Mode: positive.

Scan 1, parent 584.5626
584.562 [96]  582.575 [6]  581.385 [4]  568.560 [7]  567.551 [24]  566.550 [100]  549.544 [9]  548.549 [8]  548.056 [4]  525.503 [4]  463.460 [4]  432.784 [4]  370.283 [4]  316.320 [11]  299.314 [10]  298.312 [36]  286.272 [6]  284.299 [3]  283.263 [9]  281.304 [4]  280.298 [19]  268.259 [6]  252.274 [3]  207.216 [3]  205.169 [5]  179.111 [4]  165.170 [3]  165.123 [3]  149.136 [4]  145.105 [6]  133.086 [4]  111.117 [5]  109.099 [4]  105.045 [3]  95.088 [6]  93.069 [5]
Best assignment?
Likely formula C36H73NO4 ([M+H]+, ion C36H74NO4+). Likely class: Sphingolipids. Confidence 0.94. tR 9.0 min.
Peaks:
- 93.069 C7H9+
- 111.117 C8H15+
- 280.298 C19H38N+
- 283.263 C18H35O2+
- 286.272 C17H36NO2+
- 298.312 C19H40NO+
- 316.320 C19H42NO2+
- 566.550 C36H72NO3+ (loss of H2O)
- 584.562 precursor

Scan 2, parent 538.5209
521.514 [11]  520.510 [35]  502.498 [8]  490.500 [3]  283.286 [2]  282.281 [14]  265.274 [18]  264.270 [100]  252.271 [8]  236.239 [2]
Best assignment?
Level 3: Cer 18:1;O2/16:0 | C34H67NO3 | [M+H]+. tR 9.0 min.
Peaks:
- 252.271 C17H34N+
- 264.270 C18H34N+
- 282.281 C18H36NO+
- 502.498 C34H64NO+ (loss of 2 H2O)
- 520.510 C34H66NO2+ (loss of H2O)

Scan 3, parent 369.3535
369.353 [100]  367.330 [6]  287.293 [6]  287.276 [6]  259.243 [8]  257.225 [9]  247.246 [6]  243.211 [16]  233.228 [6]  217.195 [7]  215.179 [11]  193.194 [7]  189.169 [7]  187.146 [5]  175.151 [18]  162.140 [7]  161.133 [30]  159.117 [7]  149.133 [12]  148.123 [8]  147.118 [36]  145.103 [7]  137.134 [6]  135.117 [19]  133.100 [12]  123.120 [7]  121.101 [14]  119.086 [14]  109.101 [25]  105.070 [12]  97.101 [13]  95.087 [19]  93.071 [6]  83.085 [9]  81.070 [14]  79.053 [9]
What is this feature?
The ion is C27H45+. Likely class: Steroids and steroid derivatives. Confidence 1.00. tR 9.2 min.
Peaks:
- 79.053 C6H7+
- 81.070 C6H9+
- 83.085 C6H11+
- 93.071 C7H9+
- 95.087 C7H11+
- 97.101 C7H13+
- 105.070 C8H9+
- 109.101 C8H13+
- 119.086 C9H11+
- 121.101 C9H13+
- 133.100 C10H13+
- 135.117 C10H15+
- 137.134 C10H17+
- 145.103 C11H13+
- 147.118 C11H15+
- 149.133 C11H17+
- 159.117 C12H15+
- 161.133 C12H17+
- 175.151 C13H19+
- 193.194 C14H25+
- 215.179 C16H23+
- 217.195 C16H25+
- 233.228 C17H29+
- 243.211 C18H27+
- 257.225 C19H29+
- 259.243 C19H31+
- 287.276 C21H35+ (loss of C6H10)
- 369.353 precursor

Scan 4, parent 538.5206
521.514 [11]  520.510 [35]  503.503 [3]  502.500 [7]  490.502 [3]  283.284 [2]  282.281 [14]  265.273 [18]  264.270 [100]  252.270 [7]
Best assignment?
[M+H]+ of Cer 18:1;O2/16:0, C34H67NO3 (rule-based lipid annotation). Double-bond positions are not determined. tR 9.0 min.
Peaks:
- 252.270 C17H34N+
- 264.270 C18H34N+
- 282.281 C18H36NO+
- 502.500 C34H64NO+ (loss of 2 H2O)
- 520.510 C34H66NO2+ (loss of H2O)

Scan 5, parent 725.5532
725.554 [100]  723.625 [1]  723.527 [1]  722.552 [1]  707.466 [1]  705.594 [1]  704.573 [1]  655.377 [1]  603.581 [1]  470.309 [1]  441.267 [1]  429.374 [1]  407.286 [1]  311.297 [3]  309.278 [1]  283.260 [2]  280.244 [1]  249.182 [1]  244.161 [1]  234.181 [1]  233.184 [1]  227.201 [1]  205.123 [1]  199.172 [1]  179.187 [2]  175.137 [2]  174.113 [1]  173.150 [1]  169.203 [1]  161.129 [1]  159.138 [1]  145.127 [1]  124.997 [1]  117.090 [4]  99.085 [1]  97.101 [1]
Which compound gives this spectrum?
Not annotated. tR 8.9 min.

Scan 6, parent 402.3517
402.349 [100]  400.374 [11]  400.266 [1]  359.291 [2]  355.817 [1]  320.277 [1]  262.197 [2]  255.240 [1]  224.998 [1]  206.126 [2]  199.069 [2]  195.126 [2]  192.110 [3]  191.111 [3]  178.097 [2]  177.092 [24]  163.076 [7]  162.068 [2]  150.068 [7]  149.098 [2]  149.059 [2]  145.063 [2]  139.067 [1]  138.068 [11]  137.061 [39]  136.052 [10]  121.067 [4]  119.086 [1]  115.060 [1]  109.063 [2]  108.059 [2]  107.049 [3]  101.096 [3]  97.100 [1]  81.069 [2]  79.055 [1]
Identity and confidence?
Not annotated. tR 8.5 min.

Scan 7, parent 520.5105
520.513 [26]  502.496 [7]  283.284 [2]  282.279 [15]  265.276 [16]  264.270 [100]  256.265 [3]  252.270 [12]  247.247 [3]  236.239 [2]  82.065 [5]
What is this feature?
The ion is C34H66NO2+. Likely class: Sphingolipids. Confidence 1.00. tR 9.0 min.
Peaks:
- 82.065 C5H8N+
- 252.270 C17H34N+
- 264.270 C18H34N+
- 282.279 C18H36NO+
- 502.496 C34H64NO+ (loss of H2O)
- 520.513 precursor

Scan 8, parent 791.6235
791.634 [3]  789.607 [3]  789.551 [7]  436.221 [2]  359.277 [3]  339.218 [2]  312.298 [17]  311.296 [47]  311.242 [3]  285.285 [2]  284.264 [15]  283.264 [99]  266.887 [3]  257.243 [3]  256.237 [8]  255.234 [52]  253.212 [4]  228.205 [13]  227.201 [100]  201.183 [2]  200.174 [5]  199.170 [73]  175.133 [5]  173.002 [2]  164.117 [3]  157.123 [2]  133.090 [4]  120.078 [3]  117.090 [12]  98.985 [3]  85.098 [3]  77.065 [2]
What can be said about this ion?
Not annotated. tR 8.7 min.

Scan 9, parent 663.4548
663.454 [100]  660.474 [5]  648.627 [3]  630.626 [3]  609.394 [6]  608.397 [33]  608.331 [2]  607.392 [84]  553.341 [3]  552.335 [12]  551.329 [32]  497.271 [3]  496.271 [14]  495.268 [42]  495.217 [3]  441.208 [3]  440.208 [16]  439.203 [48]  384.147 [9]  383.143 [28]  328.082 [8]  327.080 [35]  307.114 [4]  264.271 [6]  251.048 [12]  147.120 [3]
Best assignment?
Putatively Tris(2,4-di-tert-butylphenyl)phosphate (C42H63O4P, [M+H]+): CC(C)(C)c1ccc(OP(=O)(Oc2ccc(C(C)(C)C)cc2C(C)(C)C)Oc2ccc(C(C)(C)C)cc2C(C)(C)C)c(C(C)(C)C)c1. Class: Organic phosphoric acids and derivatives. tR 9.4 min.
Peaks:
- 383.143 C22H24O4P+
- 439.203 C26H32O4P+
- 495.268 C30H40O4P+
- 551.329 C34H48O4P+
- 607.392 C38H56O4P+ (loss of C4H8)
- 663.454 precursor

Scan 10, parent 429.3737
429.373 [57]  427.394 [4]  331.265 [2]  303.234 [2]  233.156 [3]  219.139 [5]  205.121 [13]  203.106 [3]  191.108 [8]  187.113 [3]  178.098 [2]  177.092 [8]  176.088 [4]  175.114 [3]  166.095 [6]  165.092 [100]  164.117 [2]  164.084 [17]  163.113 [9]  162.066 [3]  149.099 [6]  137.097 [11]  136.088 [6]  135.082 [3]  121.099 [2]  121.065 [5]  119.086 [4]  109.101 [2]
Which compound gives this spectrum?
Likely formula C29H48O2 ([M+H]+, ion C29H49O2+). Likely class: Prenol lipids. Confidence 0.73. tR 9.1 min.
Ranked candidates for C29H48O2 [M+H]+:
- C=C(C)CCCC(C)CCCC(C)CCCC1(C)CCc2c(C)c(O)c(C)c(C)c2O1, p=30%
- C=C(C)C(CCC(C)CCCC(C)C)CCC1(C)CCc2c(C)c(O)c(C)c(C)c2O1, p=3%
- not listed, p=67%
Peaks:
- 121.065 C8H9O+
- 137.097 C9H13O+
- 163.113 C11H15O+
- 165.092 C10H13O2+
- 177.092 C11H13O2+
- 191.108 C12H15O2+
- 205.121 C13H17O2+
- 219.139 C14H19O2+
- 429.373 precursor

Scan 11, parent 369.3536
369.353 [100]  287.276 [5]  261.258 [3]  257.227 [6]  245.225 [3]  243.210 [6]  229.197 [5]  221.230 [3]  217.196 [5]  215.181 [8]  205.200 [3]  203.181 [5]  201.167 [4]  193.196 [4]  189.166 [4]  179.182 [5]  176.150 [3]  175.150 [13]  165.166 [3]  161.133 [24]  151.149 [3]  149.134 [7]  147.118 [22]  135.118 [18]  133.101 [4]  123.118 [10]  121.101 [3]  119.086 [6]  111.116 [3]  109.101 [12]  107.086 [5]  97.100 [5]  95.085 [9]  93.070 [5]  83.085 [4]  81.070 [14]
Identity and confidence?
The ion is C27H45+. Likely class: Steroids and steroid derivatives. Confidence 1.00. tR 9.2 min.
Peaks:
- 81.070 C6H9+
- 83.085 C6H11+
- 93.070 C7H9+
- 95.085 C7H11+
- 97.100 C7H13+
- 107.086 C8H11+
- 109.101 C8H13+
- 111.116 C8H15+
- 119.086 C9H11+
- 121.101 C9H13+
- 123.118 C9H15+
- 133.101 C10H13+
- 135.118 C10H15+
- 147.118 C11H15+
- 149.134 C11H17+
- 151.149 C11H19+
- 161.133 C12H17+
- 165.166 C12H21+
- 175.150 C13H19+
- 179.182 C13H23+
- 189.166 C14H21+
- 193.196 C14H25+
- 203.181 C15H23+
- 215.181 C16H23+
- 217.196 C16H25+
- 229.197 C17H25+
- 243.210 C18H27+
- 245.225 C18H29+
- 257.227 C19H29+
- 261.258 C19H33+
- 287.276 C21H35+ (loss of C6H10)
- 369.353 precursor

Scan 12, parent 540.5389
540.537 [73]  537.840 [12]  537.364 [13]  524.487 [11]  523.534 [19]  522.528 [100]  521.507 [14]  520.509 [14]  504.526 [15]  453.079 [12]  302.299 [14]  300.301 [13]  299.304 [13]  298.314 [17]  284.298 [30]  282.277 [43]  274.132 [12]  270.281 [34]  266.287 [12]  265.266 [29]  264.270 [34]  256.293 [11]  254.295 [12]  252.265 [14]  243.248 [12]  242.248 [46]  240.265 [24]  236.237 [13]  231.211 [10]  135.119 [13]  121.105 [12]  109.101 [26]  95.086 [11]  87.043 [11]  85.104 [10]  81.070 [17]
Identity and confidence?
Best ion formula, uncertain: C34H70NO3+. Confidence 0.59. tR 9.1 min.
Peaks:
- 81.070 C6H9+
- 87.043 C4H7O2+
- 95.086 C7H11+
- 109.101 C8H13+
- 135.119 C10H15+
- 231.211 C17H27+
- 236.237 C16H30N+
- 242.248 C15H32NO+
- 264.270 C18H34N+
- 266.287 C18H36N+
- 270.281 C17H36NO+
- 282.277 C18H36NO+
- 284.298 C18H38NO+
- 298.314 C19H40NO+
- 522.528 C34H68NO2+ (loss of H2O)
- 540.537 precursor

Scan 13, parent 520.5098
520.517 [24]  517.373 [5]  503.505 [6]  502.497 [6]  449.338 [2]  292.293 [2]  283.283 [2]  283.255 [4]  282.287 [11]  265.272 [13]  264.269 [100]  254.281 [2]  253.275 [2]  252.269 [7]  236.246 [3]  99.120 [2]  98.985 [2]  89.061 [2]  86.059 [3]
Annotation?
The ion is C34H66NO2+. Likely class: Sphingolipids. Confidence 1.00. tR 9.0 min.
Peaks:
- 252.269 C17H34N+
- 264.269 C18H34N+
- 502.497 C34H64NO+ (loss of H2O)
- 520.517 precursor

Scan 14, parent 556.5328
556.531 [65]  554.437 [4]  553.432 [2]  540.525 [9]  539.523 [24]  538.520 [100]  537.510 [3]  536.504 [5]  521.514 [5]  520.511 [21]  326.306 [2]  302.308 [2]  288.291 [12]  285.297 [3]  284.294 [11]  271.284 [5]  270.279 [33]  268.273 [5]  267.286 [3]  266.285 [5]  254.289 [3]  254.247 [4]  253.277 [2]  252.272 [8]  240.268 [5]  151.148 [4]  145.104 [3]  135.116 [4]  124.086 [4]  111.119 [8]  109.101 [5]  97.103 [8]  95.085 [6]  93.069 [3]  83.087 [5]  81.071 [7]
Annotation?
Likely formula C34H69NO4 ([M+H]+, ion C34H70NO4+). Likely class: Sphingolipids. Confidence 0.95. tR 8.4 min.
Peaks:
- 81.071 C6H9+
- 83.087 C6H11+
- 95.085 C7H11+
- 97.103 C7H13+
- 109.101 C8H13+
- 111.119 C8H15+
- 135.116 C10H15+
- 240.268 C16H34N+
- 252.272 C17H34N+
- 254.247 C16H32NO+
- 266.285 C18H36N+
- 270.279 C17H36NO+
- 284.294 C18H38NO+
- 288.291 C17H38NO2+
- 520.511 C34H66NO2+ (loss of 2 H2O)
- 538.520 C34H68NO3+ (loss of H2O)
- 556.531 precursor

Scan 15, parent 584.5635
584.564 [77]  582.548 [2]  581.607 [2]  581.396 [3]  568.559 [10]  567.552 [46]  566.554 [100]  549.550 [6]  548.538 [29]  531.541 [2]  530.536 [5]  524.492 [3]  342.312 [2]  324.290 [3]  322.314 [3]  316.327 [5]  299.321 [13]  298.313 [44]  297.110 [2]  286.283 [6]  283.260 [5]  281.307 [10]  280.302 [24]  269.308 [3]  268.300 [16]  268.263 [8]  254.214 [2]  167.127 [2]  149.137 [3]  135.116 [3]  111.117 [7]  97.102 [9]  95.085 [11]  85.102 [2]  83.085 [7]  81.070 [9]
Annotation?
Likely formula C36H73NO4 ([M+H]+, ion C36H74NO4+). Likely class: Sphingolipids. Confidence 0.98. tR 9.0 min.
Peaks:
- 81.070 C6H9+
- 83.085 C6H11+
- 95.085 C7H11+
- 97.102 C7H13+
- 111.117 C8H15+
- 268.263 C17H34NO+
- 268.300 C18H38N+
- 280.302 C19H38N+
- 298.313 C19H40NO+
- 530.536 C36H68NO+ (loss of 3 H2O)
- 548.538 C36H70NO2+ (loss of 2 H2O)
- 566.554 C36H72NO3+ (loss of H2O)
- 584.564 precursor

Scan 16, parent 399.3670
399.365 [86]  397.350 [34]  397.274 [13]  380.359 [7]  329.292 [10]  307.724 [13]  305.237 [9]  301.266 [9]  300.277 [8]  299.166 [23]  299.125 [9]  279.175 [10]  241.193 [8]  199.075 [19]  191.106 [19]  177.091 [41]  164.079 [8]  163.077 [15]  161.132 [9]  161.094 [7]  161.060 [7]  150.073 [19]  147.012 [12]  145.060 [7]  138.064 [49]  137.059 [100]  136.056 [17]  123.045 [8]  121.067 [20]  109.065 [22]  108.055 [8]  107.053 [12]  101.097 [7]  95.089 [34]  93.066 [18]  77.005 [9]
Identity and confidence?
Unknown. tR 8.5 min.

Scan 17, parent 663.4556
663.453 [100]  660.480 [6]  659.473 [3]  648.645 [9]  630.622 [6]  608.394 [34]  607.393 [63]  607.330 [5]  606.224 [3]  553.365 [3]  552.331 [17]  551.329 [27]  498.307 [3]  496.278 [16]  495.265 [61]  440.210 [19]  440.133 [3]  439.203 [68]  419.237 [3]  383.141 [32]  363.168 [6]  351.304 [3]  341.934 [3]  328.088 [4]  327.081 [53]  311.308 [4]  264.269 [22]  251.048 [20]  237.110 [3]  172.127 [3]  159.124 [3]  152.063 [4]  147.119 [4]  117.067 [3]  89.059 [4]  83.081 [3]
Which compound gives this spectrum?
Formula C42H63O4P, ion [M+H]+. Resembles Tris(2,4-di-tert-butylphenyl)phosphate (C(C)(C)(C)c1ccc(OP(=O)(Oc2ccc(C(C)(C)C)cc2C(C)(C)C)Oc2ccc(C(C)(C)C)cc2C(C)(C)C)c(C(C)(C)C)c1) but not peak for peak; possibly an isomer. Belongs to Organic phosphoric acids and derivatives. tR 9.4 min.
Peaks:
- 383.141 C22H24O4P+
- 439.203 C26H32O4P+
- 495.265 C30H40O4P+
- 551.329 C34H48O4P+
- 607.393 C38H56O4P+ (loss of C4H8)
- 663.453 precursor

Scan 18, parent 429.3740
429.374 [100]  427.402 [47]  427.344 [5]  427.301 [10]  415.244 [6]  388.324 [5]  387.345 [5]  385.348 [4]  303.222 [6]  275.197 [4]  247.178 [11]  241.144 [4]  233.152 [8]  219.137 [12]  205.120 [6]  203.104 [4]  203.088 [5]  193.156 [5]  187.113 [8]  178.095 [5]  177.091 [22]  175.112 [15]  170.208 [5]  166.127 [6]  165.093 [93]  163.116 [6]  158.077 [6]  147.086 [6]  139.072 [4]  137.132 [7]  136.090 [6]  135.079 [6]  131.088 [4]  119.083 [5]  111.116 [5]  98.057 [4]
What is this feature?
The ion is C29H49O2+. Confidence 0.93. tR 9.0 min.
Peaks:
- 111.116 C8H15+
- 137.132 C10H17+
- 165.093 C10H13O2+
- 175.112 C12H15O+
- 177.091 C11H13O2+
- 187.113 C13H15O+
- 219.137 C14H19O2+
- 233.152 C15H21O2+
- 385.348 C27H45O+ (loss of C2H4O)
- 429.374 precursor

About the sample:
Species: Homo sapiens
Mass spectrometer: maXis
Run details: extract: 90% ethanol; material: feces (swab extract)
Title: AMG 500 09202016
Tags: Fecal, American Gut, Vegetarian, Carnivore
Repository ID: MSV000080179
